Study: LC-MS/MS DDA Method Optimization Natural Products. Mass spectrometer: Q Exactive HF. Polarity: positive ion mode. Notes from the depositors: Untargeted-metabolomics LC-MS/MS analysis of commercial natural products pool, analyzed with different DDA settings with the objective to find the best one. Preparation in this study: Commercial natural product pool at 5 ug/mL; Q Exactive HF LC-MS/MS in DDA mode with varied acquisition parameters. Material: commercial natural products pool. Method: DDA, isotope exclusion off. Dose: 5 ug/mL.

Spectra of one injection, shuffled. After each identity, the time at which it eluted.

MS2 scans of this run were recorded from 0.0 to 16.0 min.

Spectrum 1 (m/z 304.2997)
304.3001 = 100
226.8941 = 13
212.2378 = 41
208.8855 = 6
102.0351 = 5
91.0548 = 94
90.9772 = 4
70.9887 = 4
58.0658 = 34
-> Benzododecinium, CCCCCCCCCCCC[N+](C)(C)Cc1ccccc1 or a close isomer (C21H38N, [M]+). Estimated probability 0.96. RT = 9.2 min.
Possible structures for C21H38N [M]+ (probability): Benzododecinium, CCCCCCCCCCCC[N+](C)(C)Cc1ccccc1, p=96%; other, p=4%
Peaks: 58.0658 C3H8N+; 91.0548 C7H7+; 212.2378 C14H30N+ loss of C7H8; 304.3001 C21H38N+ (precursor)

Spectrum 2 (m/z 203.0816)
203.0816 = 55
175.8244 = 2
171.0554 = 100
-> Ion C11H11N2O2+, likely [M+H]+ of C11H10N2O2; structure open. Estimated probability 0.90. RT = 3.3 min.
Peaks: 171.0554 C10H7N2O+ loss of CH4O; 203.0816 C11H11N2O2+ (precursor)

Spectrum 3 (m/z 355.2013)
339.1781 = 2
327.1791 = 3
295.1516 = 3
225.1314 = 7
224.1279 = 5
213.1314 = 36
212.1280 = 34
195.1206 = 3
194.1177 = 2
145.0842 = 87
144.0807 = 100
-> The ion is C21H27N2O3+. Estimated probability 1.00. RT = 3.7 min.
Peaks: 144.0807 C10H10N+; 212.1280 C11H18NO3+; 224.1279 C12H18NO3+

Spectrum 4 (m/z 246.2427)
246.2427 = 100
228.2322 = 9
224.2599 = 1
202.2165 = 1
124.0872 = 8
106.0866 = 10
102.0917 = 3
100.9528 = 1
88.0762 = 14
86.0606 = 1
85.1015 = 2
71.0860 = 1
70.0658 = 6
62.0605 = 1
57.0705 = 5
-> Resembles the [M+H]+ spectrum of Lauryldiethanolamine (CCCCCCCCCCCCN(CCO)CCO, m/z 274.2741); the precursor differs by -C2H4. That gives C14H31NO2 ([M+H]+). Likely change: C2H4 fewer (chain two carbons shorter). The scaffold is a hypothesis. RT = 13.9 min.
Peaks: 57.0705 C4H9+; 62.0605 C2H8NO+; 70.0658 C4H8N+; 71.0860 C5H11+; 85.1015 C6H13+; 86.0606 C4H8NO+; 88.0762 C4H10NO+; 102.0917 C5H12NO+; 106.0866 C4H12NO2+; 202.2165 C12H28NO+ loss of C2H4O; 228.2322 C14H30NO+ loss of H2O; 246.2427 C14H32NO2+ (precursor)

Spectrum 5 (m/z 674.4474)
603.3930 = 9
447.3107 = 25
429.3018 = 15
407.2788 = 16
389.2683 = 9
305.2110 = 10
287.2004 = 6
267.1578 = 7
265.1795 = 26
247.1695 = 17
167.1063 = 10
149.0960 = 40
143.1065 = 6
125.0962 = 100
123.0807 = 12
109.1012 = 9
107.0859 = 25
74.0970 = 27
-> The ion is C35H64NO11+. Likely class: Fatty Acyls. Estimated probability 1.00. RT = 11.0 min.
Peaks: 107.0859 C8H11+; 109.1012 C8H13+; 123.0807 C8H11O+; 125.0962 C8H13O+; 143.1065 C8H15O2+; 149.0960 C10H13O+; 167.1063 C10H15O2+; 247.1695 C16H23O2+; 265.1795 C16H25O3+; 287.2004 C19H27O2+; 305.2110 C19H29O3+; 407.2788 C24H39O5+

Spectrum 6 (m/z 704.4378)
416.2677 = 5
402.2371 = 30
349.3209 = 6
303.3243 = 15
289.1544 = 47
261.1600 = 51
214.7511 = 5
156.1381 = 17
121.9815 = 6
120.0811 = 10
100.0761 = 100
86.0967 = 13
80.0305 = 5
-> Ion C40H58N5O6+, likely [M+H]+ of C40H57N5O6; structure open. Likely class: Polypeptides. Estimated probability 0.95. RT = 7.9 min.
Possible structures (probability): C=C(C)C(=O)C(CC(C)C)NC(=O)C(Cc1ccccc1)NC(=O)C(CC(C)C)NC(=O)C(CCc1ccccc1)NC(=O)CN1CCOCC1 as [M+H]+, p=46%; CC(C)CC(NC(=O)C(CCc1ccccc1)NC(=O)CN1CCOCC1)C(=O)NC(Cc1ccccc1)C(=O)NC(CC(C)C)C(=O)C(C)(C)O as [M+H-H2O]+, p=14%; other, p=40%
Peaks: 86.0967 C5H12N+; 100.0761 C5H10NO+; 120.0811 C8H10N+; 156.1381 C9H18NO+; 261.1600 C15H21N2O2+; 289.1544 C16H21N2O3+; 349.3209 C22H41N2O+

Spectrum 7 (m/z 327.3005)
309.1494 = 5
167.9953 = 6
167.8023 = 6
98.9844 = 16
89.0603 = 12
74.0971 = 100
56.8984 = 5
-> The ion is C19H39N2O2+. Estimated probability 0.99. RT = 8.7 min.
Possible structures for C19H38N2O2 [M+H]+ (probability): N,N,N',N'-tetraethylundecanediamide, CCN(CC)C(=O)CCCCCCCCCC(=O)N(CC)CC, p=16%; other, p=84%
Peaks: 74.0971 C4H12N+

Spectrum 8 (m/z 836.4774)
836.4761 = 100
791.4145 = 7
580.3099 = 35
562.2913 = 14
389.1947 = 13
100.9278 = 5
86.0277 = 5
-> Ion C42H71NNaO14+, likely [M+Na]+ of C42H71NO14; structure open. Another ion of the same compound would help confirm this. Estimated probability 0.92. RT = 7.3 min.
Peaks: 389.1947 C20H30NaO6+; 580.3099 C28H47NNaO10+; 836.4761 C42H71NNaO14+ (precursor)

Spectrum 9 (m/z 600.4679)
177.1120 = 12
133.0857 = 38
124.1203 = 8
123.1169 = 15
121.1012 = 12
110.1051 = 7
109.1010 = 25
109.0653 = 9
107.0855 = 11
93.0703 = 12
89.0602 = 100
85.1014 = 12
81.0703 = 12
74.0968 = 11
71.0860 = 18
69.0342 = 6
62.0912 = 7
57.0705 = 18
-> The ion is C30H66NO10+. Estimated probability 1.00. RT = 10.5 min.
Peaks: 57.0705 C4H9+; 69.0342 C4H5O+; 71.0860 C5H11+; 81.0703 C6H9+; 85.1014 C6H13+; 89.0602 C4H9O2+; 93.0703 C7H9+; 107.0855 C8H11+; 109.0653 C7H9O+; 109.1010 C8H13+; 121.1012 C9H13+; 123.1169 C9H15+; 133.0857 C6H13O3+; 177.1120 C8H17O4+

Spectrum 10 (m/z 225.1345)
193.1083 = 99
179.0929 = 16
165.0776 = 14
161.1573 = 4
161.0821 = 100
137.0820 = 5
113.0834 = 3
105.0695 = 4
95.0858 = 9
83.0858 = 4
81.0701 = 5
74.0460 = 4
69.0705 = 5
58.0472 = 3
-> The ion is C10H17N4O2+. Estimated probability 0.97. RT = 14.1 min.
Peaks: 69.0705 C5H9+; 81.0701 C6H9+; 95.0858 C7H11+; 105.0695 C8H9+; 137.0820 C6H9N4+ loss of C4H8O2; 161.0821 C8H9N4+ loss of C2H8O2; 165.0776 C7H9N4O+ loss of C3H8O; 179.0929 C8H11N4O+ loss of C2H6O; 193.1083 C9H13N4O+ loss of CH4O

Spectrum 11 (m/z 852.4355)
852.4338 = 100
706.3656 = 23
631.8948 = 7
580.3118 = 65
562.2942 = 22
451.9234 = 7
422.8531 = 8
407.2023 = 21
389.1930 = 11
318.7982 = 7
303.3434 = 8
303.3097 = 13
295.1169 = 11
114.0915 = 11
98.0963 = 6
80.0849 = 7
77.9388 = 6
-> Ion C41H67NNaO16+, likely [M+Na]+ of C41H67NO16; structure open. Another ion of the same compound would help confirm this. Estimated probability 0.92. RT = 6.3 min.
Peaks: 98.0963 C6H12N+; 114.0915 C6H12NO+; 389.1930 C20H30NaO6+; 580.3118 C30H46NO10+; 706.3656 C33H56NO15+; 852.4338 C41H67NNaO16+ (precursor)

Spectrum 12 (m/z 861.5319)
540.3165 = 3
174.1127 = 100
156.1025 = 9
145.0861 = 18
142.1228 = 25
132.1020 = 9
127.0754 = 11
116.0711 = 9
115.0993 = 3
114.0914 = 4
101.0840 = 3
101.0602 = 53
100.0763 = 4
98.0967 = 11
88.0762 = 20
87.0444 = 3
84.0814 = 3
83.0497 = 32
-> The ion is C43H77N2O15+. Estimated probability 1.00. RT = 4.0 min.
Peaks: 83.0497 C5H7O+; 88.0762 C4H10NO+; 98.0967 C6H12N+; 101.0602 C5H9O2+; 114.0914 C6H12NO+; 116.0711 C5H10NO2+; 127.0754 C7H11O2+; 132.1020 C6H14NO2+; 142.1228 C8H16NO+; 145.0861 C7H13O3+; 156.1025 C8H14NO2+; 174.1127 C8H16NO3+

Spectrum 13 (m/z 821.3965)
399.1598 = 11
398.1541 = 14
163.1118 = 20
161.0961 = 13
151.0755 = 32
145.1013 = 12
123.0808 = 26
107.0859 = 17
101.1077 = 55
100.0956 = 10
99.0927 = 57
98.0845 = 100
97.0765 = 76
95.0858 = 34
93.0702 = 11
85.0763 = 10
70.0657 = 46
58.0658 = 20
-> The ion is C43H57N4O12+. Likely class: Naphthofurans. Estimated probability 0.98. RT = 7.7 min.
Peaks: 58.0658 C3H8N+; 70.0657 C4H8N+; 85.0763 C4H9N2+; 93.0702 C7H9+; 95.0858 C7H11+; 97.0765 C5H9N2+; 99.0927 C5H11N2+; 101.1077 C5H13N2+; 107.0859 C8H11+; 123.0808 C8H11O+; 145.1013 C11H13+; 151.0755 C9H11O2+; 161.0961 C11H13O+; 163.1118 C11H15O+; 398.1541 C29H20NO+

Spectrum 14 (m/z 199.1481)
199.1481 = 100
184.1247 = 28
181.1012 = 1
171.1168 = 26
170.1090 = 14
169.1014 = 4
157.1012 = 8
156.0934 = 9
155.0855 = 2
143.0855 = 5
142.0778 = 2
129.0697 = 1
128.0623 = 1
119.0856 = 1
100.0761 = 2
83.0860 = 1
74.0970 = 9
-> The ion is C15H19+. Estimated probability 1.00. RT = 9.8 min.
Peaks: 143.0855 C11H11+ loss of C4H8; 155.0855 C12H11+ loss of C3H8; 156.0934 C12H12+•; 157.1012 C12H13+ loss of C3H6; 169.1014 C13H13+ loss of C2H6; 170.1090 C13H14+•; 171.1168 C13H15+ loss of C2H4; 184.1247 C14H16+•; 199.1481 C15H19+ (precursor)

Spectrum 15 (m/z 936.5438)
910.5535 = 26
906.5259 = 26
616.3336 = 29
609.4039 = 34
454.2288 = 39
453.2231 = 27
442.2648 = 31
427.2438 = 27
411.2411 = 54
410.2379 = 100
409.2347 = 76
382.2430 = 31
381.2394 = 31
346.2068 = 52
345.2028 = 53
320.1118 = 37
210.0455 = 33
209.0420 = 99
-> Rapamycin, COC1CC2CCC(C)C(O)(O2)C(=O)C(=O)N2CCCCC2C(=O)OC(C(C)CC2CCC(O)C(OC)C2)CC(=O)C(C)C=C(C)C(O)C(OC)C(=O)C(C)CC(C)C=CC=CC=C1C or a close isomer (C51H79NO13, [M+Na]+). Estimated probability 0.96. RT = 10.4 min.
Possible structures for C51H79NO13 [M+Na]+ (probability): Rapamycin, COC1CC2CCC(C)C(O)(O2)C(=O)C(=O)N2CCCCC2C(=O)OC(C(C)CC2CCC(O)C(OC)C2)CC(=O)C(C)C=C(C)C(O)C(OC)C(=O)C(C)CC(C)C=CC=CC=C1C, p=36%; COC1C(=O)C(C)CC(C)C=CC=CC=C(C)C(CO)CC2CCC(C)C(O)(O2)C(=O)C(=O)N2CCCCC2C(=O)OC(C(C)CC2CCC(O)C(CO)C2)CC(=O)C(C)=CC(C)C1O, p=7%; COC1CC2CCC(C)C(O)(O2)C(=O)C(=O)N2CCCCC2C(=O)OC(C(C)CC2CCC(O)C(OC)C2)CC(=O)C(C)C=C(C)C(OC)C(O)C(=O)C(C)CC(C)C=CC=CC=C1C, p=6%; COC1CC2CCC(C)C(=O)C(O)(O2)C(=O)N2CCCCC2C(=O)OC(C(C)CC2CCC(O)C(OC)C2)CC(=O)C(C)C=C(C)C(O)C(OC)C(=O)C(C)CC(C)C=CC=CC=C1C, p=5%; COC1CC2CCC(C)C(O)(O2)C(=O)C(=O)N2CCCCC2C(=O)OC(C(C)CC2CCC(O)C(CO)C2)CC(=O)C(C)=CC(C)C(O)C(OC)C(=O)C(C)CC(C)C=CC=CC=C1C, p=5%; other, p=41%
Peaks: 209.0420 C8H10NaO5+; 381.2394 C23H34NaO3+; 382.2430 C17H36NO8+; 409.2347 C24H34NaO4+; 410.2379 C18H36NO9+; 411.2411 C25H33NO4+•; 442.2648 C19H40NO10+; 453.2231 C34H29O+; 454.2288 C19H36NO11+; 609.4039 C37H55NO6+•; 616.3336 C30H50NO12+

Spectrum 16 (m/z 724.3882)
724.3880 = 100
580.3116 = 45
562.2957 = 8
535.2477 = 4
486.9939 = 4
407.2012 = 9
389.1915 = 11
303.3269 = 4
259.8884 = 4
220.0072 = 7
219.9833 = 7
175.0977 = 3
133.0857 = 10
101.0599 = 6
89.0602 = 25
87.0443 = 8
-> Ion C35H59NNaO13+, likely [M+Na]+ of C35H59NO13; structure open. Estimated probability 0.96. RT = 4.5 min.
Possible structures for C35H59NO13 [M+Na]+ (probability): Turimycin, COC1C(O)CC(=O)OC(C)CC=CC=CC(O)C(C)CC(CC=O)C1OC1OC(C)C(OC2CC(C)(O)C(O)C(C)O2)C(N(C)C)C1O, p=49%; COC1C(O)CC(=O)OC(C)CC=CC=CC(O)C(C)CC(C(C)=O)C1OC1OC(C)C(OC2CC(C)(O)C(O)C(C)O2)C(N(C)C)C1O, p=4%; other, p=47%
Peaks: 87.0443 C4H7O2+; 89.0602 C4H9O2+; 101.0599 C5H9O2+; 133.0857 C6H13O3+; 220.0072 C4H7NNaO8+; 389.1915 C29H25O+; 724.3880 C35H59NNaO13+ (precursor)

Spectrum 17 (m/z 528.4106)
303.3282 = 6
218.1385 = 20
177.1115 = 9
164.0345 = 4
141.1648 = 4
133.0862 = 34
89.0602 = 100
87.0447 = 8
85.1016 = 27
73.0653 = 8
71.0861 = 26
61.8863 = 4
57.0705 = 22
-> The ion is C26H58NO9+. Likely class: Organooxygen compounds. Estimated probability 1.00. RT = 9.9 min.
Peaks: 57.0705 C4H9+; 71.0861 C5H11+; 73.0653 C4H9O+; 85.1016 C6H13+; 87.0447 C4H7O2+; 89.0602 C4H9O2+; 133.0862 C6H13O3+; 141.1648 C10H21+; 177.1115 C8H17O4+; 218.1385 C10H20NO4+

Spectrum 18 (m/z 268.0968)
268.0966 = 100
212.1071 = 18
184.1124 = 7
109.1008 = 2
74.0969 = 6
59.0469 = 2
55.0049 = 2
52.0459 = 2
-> Ion formula probably C16H14NO3+. Likely class: Coumarins and derivatives. Estimated probability 0.83. RT = 9.1 min.
Possible structures for C16H15NO4 [M+H-H2O]+ (probability): Coumarin 343, O=C(O)c1cc2cc3c4c(c2oc1=O)CCCN4CCC3, p=30%; other, p=70%
Peaks: 184.1124 C13H14N+ loss of C3O3; 212.1071 C14H14NO+ loss of C2O2; 268.0966 C16H14NO3+ (precursor)
